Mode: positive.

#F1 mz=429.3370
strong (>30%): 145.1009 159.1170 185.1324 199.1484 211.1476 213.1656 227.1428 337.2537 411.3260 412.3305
Level 3: related to the [M+H-2H2O]+ ion of cholic acid, CC(CCC(=O)O)C1CCC2C3C(O)CC4CC(O)CCC4(C)C3CC(O)C12C, with +C4H8 (+56.0626 Da). That gives C28H45O3+. Treat the relationship as a lead only. Retention 5.1 min.
Annotated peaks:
145.1009 C11H13+
159.1170 C12H15+
185.1324 C14H17+
199.1484 C15H19+
211.1476 C16H19+
227.1428 C16H19O+
411.3260 C28H43O2+ loss of H2O

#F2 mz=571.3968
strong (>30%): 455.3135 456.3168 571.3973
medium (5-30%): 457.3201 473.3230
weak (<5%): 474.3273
Ion C33H56NaO6+, likely [M+Na]+ of C33H56O6; structure open. (p = 0.98). Retention 4.7 min.
Annotated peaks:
455.3135 C27H44NaO4+
473.3230 C27H46NaO5+ loss of C6H10O
571.3973 C33H56NaO6+ (precursor)

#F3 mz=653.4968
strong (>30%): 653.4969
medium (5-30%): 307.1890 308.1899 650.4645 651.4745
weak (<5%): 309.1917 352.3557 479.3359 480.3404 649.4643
No annotation. Retention 7.4 min.

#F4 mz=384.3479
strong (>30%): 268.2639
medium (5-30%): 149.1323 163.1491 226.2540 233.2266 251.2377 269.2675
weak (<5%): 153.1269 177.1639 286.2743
Ion C23H46NO3+, likely [M+H]+ of C23H45NO3; structure open. (p = 0.91). Retention 5.4 min.
Annotated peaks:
149.1323 C11H17+
153.1269 C10H17O+
177.1639 C13H21+
268.2639 C17H34NO+
286.2743 C17H36NO2+ loss of C6H10O

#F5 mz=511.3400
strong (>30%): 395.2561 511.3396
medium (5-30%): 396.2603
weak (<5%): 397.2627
Ion C30H48NaO5+, likely [M+Na]+ of C30H48O5; structure open. (p = 0.94). Retention 4.1 min.
Possible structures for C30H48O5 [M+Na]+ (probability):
CCCC(C)=CC1CC2C=CC(C)C(CCC3CC(O)CC(=O)O3)C2C(OC(=O)C(C)(C)CC)C1, p=22%
CCCCC=CC1CC2C=CC(C)C(CCC3CC(O)CC(=O)O3)C2C(OC(=O)C(C)(C)CC)C1, p=4%
CCC(C)(C)C(=O)OC1CCC2(C)C(CCC3C2CC(=O)C2(C)C(C(C)CCC(=O)O)CCC32)C1 (in silico), p=3%
other, p=71%
Annotated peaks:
395.2561 C24H36NaO3+
511.3396 C30H48NaO5+ (precursor)

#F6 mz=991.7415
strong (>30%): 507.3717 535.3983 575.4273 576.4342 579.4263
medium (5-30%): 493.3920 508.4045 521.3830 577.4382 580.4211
No confident match or formula. Retention 6.4 min.

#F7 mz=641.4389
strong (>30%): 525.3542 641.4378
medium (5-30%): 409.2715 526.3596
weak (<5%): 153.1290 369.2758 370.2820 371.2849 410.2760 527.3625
Ion C37H62NaO7+, likely [M+Na]+ of C37H62O7; structure open. (p = 0.96). Retention 5.3 min.
Annotated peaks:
369.2758 C23H38NaO2+
409.2715 C25H38NaO3+
525.3542 C31H50NaO5+
641.4378 C37H62NaO7+ (precursor)

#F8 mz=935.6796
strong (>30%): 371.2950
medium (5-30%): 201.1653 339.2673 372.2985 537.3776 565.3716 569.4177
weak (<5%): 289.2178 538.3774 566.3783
Ion C52H96NaO12+, likely [2M+Na]+ of C26H48O6; structure open. Another ion of the same compound would help confirm this. (p = 0.92). Retention 5.5 min.
Annotated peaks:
339.2673 C24H35O+
371.2950 C25H39O2+
569.4177 C34H58NaO5+

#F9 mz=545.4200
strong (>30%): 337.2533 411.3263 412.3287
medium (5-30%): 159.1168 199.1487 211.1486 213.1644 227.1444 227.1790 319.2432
The ion is C34H57O5+. (p = 0.92). Retention 6.0 min.
Annotated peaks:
159.1168 C12H15+
199.1487 C15H19+
211.1486 C16H19+
213.1644 C16H21+
227.1790 C17H23+
411.3263 C28H43O2+

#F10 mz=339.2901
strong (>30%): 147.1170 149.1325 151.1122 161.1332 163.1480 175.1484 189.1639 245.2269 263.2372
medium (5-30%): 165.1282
Ion C21H39O3+, likely [M+H]+ of C21H38O3; structure open. (p = 0.99). Retention 4.6 min.
Annotated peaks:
147.1170 C11H15+
149.1325 C11H17+
151.1122 C10H15O+
161.1332 C12H17+
163.1480 C12H19+
175.1484 C13H19+
245.2269 C18H29+ loss of C3H10O3
263.2372 C18H31O+ loss of C3H8O2

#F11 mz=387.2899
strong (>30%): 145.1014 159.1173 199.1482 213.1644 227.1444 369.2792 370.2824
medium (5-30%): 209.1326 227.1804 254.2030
Cholic Acid, Methyl Ester, COC(=O)CCC(C)C1CCC2C3C(O)CC4CC(O)CCC4(C)C3CC(O)C12C or a close isomer (C25H42O5, [M+H-2H2O]+). (p = 0.94). Retention 4.2 min.
Possible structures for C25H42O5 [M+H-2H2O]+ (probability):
Cholic Acid, Methyl Ester, COC(=O)CCC(C)C1CCC2C3C(O)CC4CC(O)CCC4(C)C3CC(O)C12C, p=46%
other, p=54%
Annotated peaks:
145.1014 C11H13+
159.1173 C12H15+
199.1482 C15H19+
209.1326 C16H17+
213.1644 C16H21+
254.2030 C19H26+•
369.2792 C25H37O2+ loss of H2O

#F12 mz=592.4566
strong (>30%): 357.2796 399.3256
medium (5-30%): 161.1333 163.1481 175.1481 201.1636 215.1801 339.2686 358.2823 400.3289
Ion C35H62NO6+, likely [M+NH4]+ of C35H58O6; structure open. (p = 0.98). Retention 6.0 min.
Annotated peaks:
163.1481 C12H19+
175.1481 C13H19+
201.1636 C15H21+
357.2796 C24H37O2+
399.3256 C27H43O2+

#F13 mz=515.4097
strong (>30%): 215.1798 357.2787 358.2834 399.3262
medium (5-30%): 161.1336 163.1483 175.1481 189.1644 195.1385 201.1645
The ion is C33H55O4+. (p = 0.93). Retention 6.0 min.
Annotated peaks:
163.1483 C12H19+
175.1481 C13H19+
189.1644 C14H21+
195.1385 C12H19O2+
215.1798 C16H23+
357.2787 C24H37O2+
399.3262 C27H43O2+

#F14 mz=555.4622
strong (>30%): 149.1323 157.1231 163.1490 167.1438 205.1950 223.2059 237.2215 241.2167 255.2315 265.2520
Ion C33H63O6+, likely [M+H]+ of C33H62O6; structure open. (p = 0.96). Retention 6.7 min.
Annotated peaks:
149.1323 C11H17+
205.1950 C15H25+
223.2059 C15H27O+
237.2215 C16H29O+
241.2167 C15H29O2+
255.2315 C16H31O2+
265.2520 C18H33O+

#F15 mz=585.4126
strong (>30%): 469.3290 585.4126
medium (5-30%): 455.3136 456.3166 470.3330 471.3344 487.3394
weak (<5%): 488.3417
Ion C34H58NaO6+, likely [M+Na]+ of C34H58O6; structure open. (p = 0.94). Retention 5.1 min.
Possible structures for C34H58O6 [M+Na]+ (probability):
CCC(C)(C)C(=O)OC1CCC2(C)C(C1)CC(O)C1C2CC(O)C2(C)C(C(C)CCC(=O)OC(C)(C)C)CCC12, p=36%
CCOC(C)OC(=O)CCC(C)C1CCC2C3C(O)CC4CC(OC(=O)C(C)(C)CC)CCC4(C)C3CCC12C, p=5%
CCOC(C)OC(=O)CCC(C)C1CCC2C3CCC4CC(OC(=O)C(C)(C)CC)CCC4(C)C3CC(O)C12C, p=3%
other, p=56%
Annotated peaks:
455.3136 C27H44NaO4+
469.3290 C28H46NaO4+
585.4126 C34H58NaO6+ (precursor)

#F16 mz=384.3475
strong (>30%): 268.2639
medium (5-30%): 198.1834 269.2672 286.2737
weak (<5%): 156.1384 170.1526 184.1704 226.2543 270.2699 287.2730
Ion C23H46NO3+, likely [M+H]+ of C23H45NO3; structure open. (p = 0.92). Retention 4.9 min.
Annotated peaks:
156.1384 C9H18NO+
268.2639 C17H34NO+
286.2737 C17H36NO2+ loss of C6H10O

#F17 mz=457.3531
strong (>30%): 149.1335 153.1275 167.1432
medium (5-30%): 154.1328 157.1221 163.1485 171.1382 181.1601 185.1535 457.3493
The ion is C26H49O6+. (p = 1.00). Retention 5.4 min.
Annotated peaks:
153.1275 C10H17O+
157.1221 C9H17O2+
163.1485 C12H19+
167.1432 C11H19O+
171.1382 C10H19O2+
185.1535 C11H21O2+
457.3493 C26H49O6+ (precursor)

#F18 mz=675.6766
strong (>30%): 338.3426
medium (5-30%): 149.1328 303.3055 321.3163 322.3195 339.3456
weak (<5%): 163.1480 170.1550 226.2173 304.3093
Lipid FA 22:1 amide (C22H43NO, [2M+H]+); chains and positions are not fixed. Another ion of the same compound would help confirm this. (p = 0.92). Retention 5.8 min.
Annotated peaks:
149.1328 C11H17+
303.3055 C22H39+
338.3426 C22H44NO+

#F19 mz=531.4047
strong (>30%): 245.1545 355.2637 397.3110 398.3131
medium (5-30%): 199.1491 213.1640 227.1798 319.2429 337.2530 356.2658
The ion is C33H55O5+. (p = 0.98). Retention 5.7 min.
Annotated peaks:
213.1640 C16H21+
227.1798 C17H23+
355.2637 C24H35O2+
397.3110 C27H41O2+

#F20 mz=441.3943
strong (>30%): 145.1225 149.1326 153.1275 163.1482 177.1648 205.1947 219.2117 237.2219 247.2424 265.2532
Ion C27H53O4+, likely [M+H]+ of C27H52O4; structure open. (p = 0.98). Retention 6.9 min.
Annotated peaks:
145.1225 C8H17O2+
149.1326 C11H17+
153.1275 C10H17O+
163.1482 C12H19+
205.1947 C15H25+
237.2219 C16H29O+
265.2532 C18H33O+

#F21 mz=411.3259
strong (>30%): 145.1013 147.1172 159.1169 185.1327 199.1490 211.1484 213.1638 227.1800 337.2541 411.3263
The ion is C28H43O2+. Another ion of the same compound would help confirm this. (p = 0.96). Retention 5.1 min.
Annotated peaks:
145.1013 C11H13+
147.1172 C11H15+
159.1169 C12H15+
185.1327 C14H17+
211.1484 C16H19+
213.1638 C16H21+
227.1800 C17H23+
411.3263 C28H43O2+ (precursor)

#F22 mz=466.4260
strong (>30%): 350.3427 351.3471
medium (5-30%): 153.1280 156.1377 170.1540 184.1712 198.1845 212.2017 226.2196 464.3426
No annotation. Retention 5.8 min.

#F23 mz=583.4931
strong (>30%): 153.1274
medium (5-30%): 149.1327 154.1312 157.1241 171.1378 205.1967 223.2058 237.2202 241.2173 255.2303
Ion C35H67O6+, likely [M+H]+ of C35H66O6; structure open. Class: Fatty Acyls. (p = 0.93). Retention 7.6 min.
Annotated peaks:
149.1327 C11H17+
153.1274 C10H17O+
171.1378 C10H19O2+
223.2058 C15H27O+
237.2202 C16H29O+
255.2303 C16H31O2+

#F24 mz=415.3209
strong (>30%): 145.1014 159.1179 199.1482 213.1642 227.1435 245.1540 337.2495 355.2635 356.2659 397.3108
The ion is C27H43O3+. (p = 1.00). Retention 4.7 min.
Annotated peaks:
145.1014 C11H13+
199.1482 C15H19+
213.1642 C16H21+
227.1435 C16H19O+
245.1540 C16H21O2+
355.2635 C24H35O2+ loss of C3H8O
397.3108 C27H41O2+ loss of H2O

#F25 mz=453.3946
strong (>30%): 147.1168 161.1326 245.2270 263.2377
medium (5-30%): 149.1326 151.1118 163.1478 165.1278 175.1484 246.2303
Ion C28H53O4+, likely [M+H]+ of C28H52O4; structure open. (p = 0.99). Retention 6.8 min.
Annotated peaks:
147.1168 C11H15+
149.1326 C11H17+
151.1118 C10H15O+
161.1326 C12H17+
163.1478 C12H19+
165.1278 C11H17O+
175.1484 C13H19+
245.2270 C18H29+
263.2377 C18H31O+

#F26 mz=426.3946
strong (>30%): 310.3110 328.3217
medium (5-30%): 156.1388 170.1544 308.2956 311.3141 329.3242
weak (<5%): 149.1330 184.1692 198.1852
The ion is C26H52NO3+. (p = 0.91). Retention 5.4 min.
Annotated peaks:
156.1388 C9H18NO+
170.1544 C10H20NO+
184.1692 C11H22NO+
308.2956 C20H38NO+
310.3110 C20H40NO+
328.3217 C20H42NO2+ loss of C6H10O

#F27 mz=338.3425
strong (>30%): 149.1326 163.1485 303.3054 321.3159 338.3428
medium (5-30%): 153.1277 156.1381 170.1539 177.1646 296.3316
Ion C22H44NO+, likely [M+H]+ of C22H43NO; structure open. (p = 1.00). Retention 5.7 min.
Annotated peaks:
149.1326 C11H17+
153.1277 C10H17O+
156.1381 C9H18NO+
163.1485 C12H19+
170.1539 C10H20NO+
296.3316 C20H42N+ loss of C2H2O
303.3054 C22H39+ loss of H2O + NH3
321.3159 C22H41O+ loss of NH3
338.3428 C22H44NO+ (precursor)

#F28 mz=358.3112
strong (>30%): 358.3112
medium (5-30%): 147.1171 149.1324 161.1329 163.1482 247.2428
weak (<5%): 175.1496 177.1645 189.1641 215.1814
The ion is C24H40NO+. (p = 0.99). Retention 5.3 min.
Annotated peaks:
147.1171 C11H15+
149.1324 C11H17+
161.1329 C12H17+
163.1482 C12H19+
189.1641 C14H21+
358.3112 C24H40NO+ (precursor)

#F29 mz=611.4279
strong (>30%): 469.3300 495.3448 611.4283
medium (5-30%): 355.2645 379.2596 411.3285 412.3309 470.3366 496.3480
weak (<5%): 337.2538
Ion C36H60NaO6+, likely [M+Na]+ of C36H60O6; structure open. Class: Steroids and steroid derivatives. (p = 0.90). Retention 5.7 min.
Possible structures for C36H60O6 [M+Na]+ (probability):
CCC(C)(C)C(=O)OC1CCC2(C)C(C1)CC(O)C1C2CC(O)C2(C)C(C(C)CCC(=O)OC(C)(C)C3CC3)CCC12, p=10%
other, p=90%
Annotated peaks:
379.2596 C24H36NaO2+
495.3448 C30H48NaO4+
611.4283 C36H60NaO6+ (precursor)

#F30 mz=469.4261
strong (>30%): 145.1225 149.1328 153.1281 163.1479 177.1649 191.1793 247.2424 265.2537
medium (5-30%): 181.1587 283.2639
Ion C29H57O4+, likely [M+H]+ of C29H56O4; structure open. (p = 1.00). Retention 7.4 min.
Annotated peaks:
145.1225 C8H17O2+
149.1328 C11H17+
153.1281 C10H17O+
163.1479 C12H19+
181.1587 C12H21O+
191.1793 C14H23+
247.2424 C18H31+
283.2639 C18H35O2+

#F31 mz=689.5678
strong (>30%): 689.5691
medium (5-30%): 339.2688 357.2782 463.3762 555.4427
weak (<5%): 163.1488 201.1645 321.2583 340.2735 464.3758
No annotation. Retention 6.6 min.

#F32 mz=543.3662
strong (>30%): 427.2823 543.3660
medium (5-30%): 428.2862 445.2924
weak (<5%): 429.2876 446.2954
Ion C31H52NaO6+, likely [M+Na]+ of C31H52O6; structure open. (p = 0.96). Retention 4.0 min.
Possible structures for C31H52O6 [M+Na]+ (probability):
CCC(C)(C)C(=O)OC1CCC2(C)C(C1)CC(O)C1C2CC(O)C2(C)C(C(C)CCC(=O)OC)CCC12, p=21%
other, p=79%
Annotated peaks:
427.2823 C25H40NaO4+
543.3660 C31H52NaO6+ (precursor)

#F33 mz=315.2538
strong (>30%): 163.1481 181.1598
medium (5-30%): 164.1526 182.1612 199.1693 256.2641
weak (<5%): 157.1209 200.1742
Ion C18H35O4+, likely [M+H]+ of C18H34O4; structure open. (p = 0.91). Retention 4.1 min.
Possible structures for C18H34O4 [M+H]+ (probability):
3-hexanoyloxydodecanoic acid, CCCCCCCCCC(CC(=O)O)OC(=O)CCCCC, p=18%
6-dodecoxy-6-oxohexanoic acid, CCCCCCCCCCCCOC(=O)CCCCC(=O)O, p=7%
4-oxo-4-tetradecoxybutanoic acid, CCCCCCCCCCCCCCOC(=O)CCC(=O)O, p=5%
7-hexanoyloxydodecanoic acid, CCCCCC(=O)OC(CCCCC)CCCCCC(=O)O, p=4%
other, p=66%
Annotated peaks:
163.1481 C12H19+
199.1693 C12H23O2+

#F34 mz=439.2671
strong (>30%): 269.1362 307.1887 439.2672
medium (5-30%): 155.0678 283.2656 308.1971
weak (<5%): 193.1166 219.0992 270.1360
Ion C22H40NaO7+, likely [M+Na]+ of C22H40O7; structure open. (p = 0.98). Retention 3.5 min.
Annotated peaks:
155.0678 C6H12NaO3+
219.0992 C11H16NaO3+
269.1362 C12H22NaO5+
307.1887 C16H28NaO4+
439.2672 C22H40NaO7+ (precursor)

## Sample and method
Acquired on: maXis
Study design: Synthetic mixtures of acyl esters were made by esterification with fatty acids of different chain lengths and analysed by LC-MS/MS to create reference MS/MS spectra. These spectra support reverse metabolomics searches of public data. No biological comparison is designed.
Method: LC-MS/MS, maXis Q-ToF, positive mode
Material: synthetic acyl ester mixture with fatty acid C6:0
Run type: standard
Title: Synthetic mixtures of acyl esters
Tags: acyl esters, lipid
